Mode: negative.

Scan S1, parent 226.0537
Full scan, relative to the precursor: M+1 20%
strong (>30%): 57.0334 [C3H5O-] 156.0116 [C6H6NO2S- (C4H6O lost)] 226.0540 [precursor]
medium (5-30%): 61.9871 92.0493 [C6H6N-] 141.0004 [C6H5O2S- (C4H7NO lost)]
weak (<5%): 63.9913 64.9691 93.0333 [C6H5O-] 160.8808 171.0148 199.9178 204.0516 209.1539
-> Ion formula C10H12NO3S-; adduct and structure open. Likely class: Benzene and substituted derivatives. Confidence 0.92. tR 0.1 min. CE 35.

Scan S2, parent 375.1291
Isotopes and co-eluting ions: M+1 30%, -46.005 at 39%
strong (>30%): 59.0126 [C2H3O2-] 96.9588 98.9548 99.0076 [C4H3O3-] 135.0442 [C8H7O2-] 151.0390 [C8H7O3-] 153.0547 [C8H9O3-] 179.0341 [C9H7O4-] 227.0914 [C11H15O5-] 255.0868 299.0776 331.1398 375.1280 [precursor]
medium (5-30%): 197.0449
-> Ion formula C16H23O10-; adduct and structure open. Likely class: Carboxylic acids and derivatives. Confidence 0.97. tR 2.1 min. CE 35.

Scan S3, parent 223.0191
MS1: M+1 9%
strong (>30%): 119.0102 [C5H2F3-] 139.0166 [C5H3F4- (CH2F2O2 lost)] 159.0230 [C5H4F5- (CHFO2 lost)] 203.0131 223.0187 [precursor]
medium (5-30%): 70.9927 [C3FO-] 99.0039 [C5HF2-] 142.9939 163.0004 183.0067
weak (<5%): 62.9874 78.9574 156.9425
-> Ion formula probably C6H5F6O2-. Confidence 0.82. tR 1.5 min. CE 35.

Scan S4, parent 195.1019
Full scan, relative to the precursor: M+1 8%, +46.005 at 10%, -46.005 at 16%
strong (>30%): 83.0490 [C5H7O-] 151.1118 [C10H15O- (CO2 lost)] 195.1019 [precursor]
medium (5-30%): 59.0125 [C2H3O2-] 69.0333 [C4H5O-] 96.9588 97.0645 [C6H9O- (C5H6O2 lost)] 107.0490 [C7H7O- (C4H8O2 lost)] 133.1012 [C10H13- (CH2O3 lost)] 136.0153 149.0960 [C10H13O- (CH2O2 lost)] 151.0390 [C8H7O3- (C3H8 lost)] 151.0752 [C9H11O2- (C2H4O lost)] 177.0911 [C11H13O2- (H2O lost)]
-> Ion formula C11H15O3-; adduct and structure open. Confidence 1.00. tR 1.8 min. CE 35.

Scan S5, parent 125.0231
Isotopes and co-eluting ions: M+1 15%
strong (>30%): 97.0282 [C5H5O2- (CO lost)] 125.0233 [precursor]
medium (5-30%): 68.9969 [C3HO2- (C3H4O lost)] 69.0333 [C4H5O- (C2O2 lost)] 79.0176 [C5H3O- (CH2O2 lost)] 81.0333 [C5H5O- (CO2 lost)] 83.0489 97.0646
weak (<5%): 65.9972 67.0997 79.0089 79.0815 95.0127 [C5H3O2- (CH2O lost)]
-> Ion formula C6H5O3-; adduct and structure open. Confidence 0.92. tR 2.0 min. CE 35.

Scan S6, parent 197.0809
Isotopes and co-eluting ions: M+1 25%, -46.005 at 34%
strong (>30%): 125.0960 [C8H13O- (C2O3 lost)]
medium (5-30%): 97.0282 [C5H5O2-] 109.0646 [C7H9O- (C3H4O3 lost)] 135.0804 [C9H11O- (CH2O3 lost)] 153.0910 [C9H13O2- (CO2 lost)] 153.1273 179.0701 [C10H11O3- (H2O lost)] 197.0810 [precursor]
weak (<5%): 57.0334 [C3H5O-] 83.0488 [C5H7O-] 127.0388 [C6H7O3- (C4H6O lost)] 138.0683 153.0348 179.1070
-> Ion formula C10H13O4-; adduct and structure open. Confidence 0.94. tR 1.5 min. CE 35.

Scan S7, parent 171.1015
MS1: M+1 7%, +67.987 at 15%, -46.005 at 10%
strong (>30%): 171.1018 [precursor]
medium (5-30%): 96.9588 109.0646 [C7H9O- (C2H6O2 lost)] 127.1116 [C8H15O- (CO2 lost)] 153.0910 [C9H13O2- (H2O lost)]
weak (<5%): 59.0126 [C2H3O2-] 65.0132 71.0490 [C4H7O-] 83.0489 [C5H7O- (C4H8O2 lost)] 85.0283 [C4H5O2- (C5H10O lost)] 111.0804 [C7H11O- (C2H4O2 lost)] 125.0961 [C8H13O- (CH2O2 lost)] 127.0754 [C7H11O2- (C2H4O lost)] 144.0557
-> Ion formula C9H15O3-; adduct and structure open. Confidence 1.00. tR 2.0 min. CE 35.

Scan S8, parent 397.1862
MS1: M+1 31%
strong (>30%): 59.0126 [C2H3O2-] 71.0126 [C3H3O2-] 83.0489 [C5H7O-] 95.0490 [C6H7O-] 99.0439 [C5H7O2-] 109.0647 [C7H9O-] 111.0440 [C6H7O2-] 113.0595 [C6H9O2-] 114.0549 115.0388 [C5H7O3-] 145.0497 [C6H9O4-] 157.0495 [C7H9O4-] 397.1876
medium (5-30%): 97.0282 [C5H5O2-]
-> Ion formula probably C20H29O8-. Confidence 0.87. tR 2.2 min. CE 35.

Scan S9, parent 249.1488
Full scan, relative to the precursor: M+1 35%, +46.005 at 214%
strong (>30%): 93.0333 [C6H5O-] 249.1494 [precursor]
medium (5-30%): 59.0125 [C2H3O2-] 69.0334 [C4H5O-] 71.0489 [C4H7O-] 73.0281 [C3H5O2-] 79.9560 83.0488 [C5H7O-] 95.0488 [C6H7O-] 187.1485 205.0863 205.1225 221.1923 231.1385
-> Ion formula C15H21O3-; adduct and structure open. Confidence 0.98. tR 1.6 min. CE 35.

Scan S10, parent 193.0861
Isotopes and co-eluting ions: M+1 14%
strong (>30%): 149.0961 [C10H13O- (CO2 lost)]
medium (5-30%): 59.0126 [C2H3O2-] 81.0333 [C5H5O-] 121.0647 [C8H9O- (C3H4O2 lost)] 131.0854 [C10H11- (CH2O3 lost)] 147.0804 [C10H11O- (CH2O2 lost)] 193.0863 [precursor]
weak (<5%): 80.0255 83.0490 [C5H7O-] 93.0333 [C6H5O-] 95.0489 105.0545 107.0489 165.0910
-> Ion formula probably C11H13O3-. Confidence 0.68. tR 2.3 min. CE 35.

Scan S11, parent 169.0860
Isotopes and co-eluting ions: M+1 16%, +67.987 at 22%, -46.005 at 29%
strong (>30%): 125.0960 [C8H13O- (CO2 lost)] 169.0863 [precursor]
medium (5-30%): 57.0333 [C3H5O-] 59.0126 [C2H3O2-] 69.0333 [C4H5O-] 71.0491 [C4H7O- (C5H6O2 lost)] 81.0333 [C5H5O- (C4H8O2 lost)] 83.0488 [C5H7O- (C4H6O2 lost)] 85.0283 [C4H5O2- (C5H8O lost)] 97.0283 [C5H5O2- (C4H8O lost)] 111.0439 [C6H7O2- (C3H6O lost)] 125.0598 [C7H9O2- (C2H4O lost)] 151.0755 [C9H11O2- (H2O lost)] 151.1119
-> Ion formula probably C9H13O3-. Possibly formed in the source. Confidence 0.71. tR 1.8 min. CE 35.

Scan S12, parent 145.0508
strong (>30%): 99.0801 118.0397 [C6H4N3- (HCN lost)] 145.0509 [precursor]
medium (5-30%): 64.0180 [C4H2N- (C3H3N3 lost)]
-> Ion formula C7H5N4-; adduct and structure open. Confidence 1.00. tR 1.5 min. CE 35.

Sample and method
Acquired on: Q Exactive
Method: HILIC negative mode DDA
Setting: Puget Sound seawater, 8 m depth, summer
Time: 96 hours
Treatment: 13C7,15N-labelled homarine
Latitude and longitude as deposited: 48.15 N, 123.01 W
Material: marine particulate matter on filter
Dose: 90 nM
Dataset: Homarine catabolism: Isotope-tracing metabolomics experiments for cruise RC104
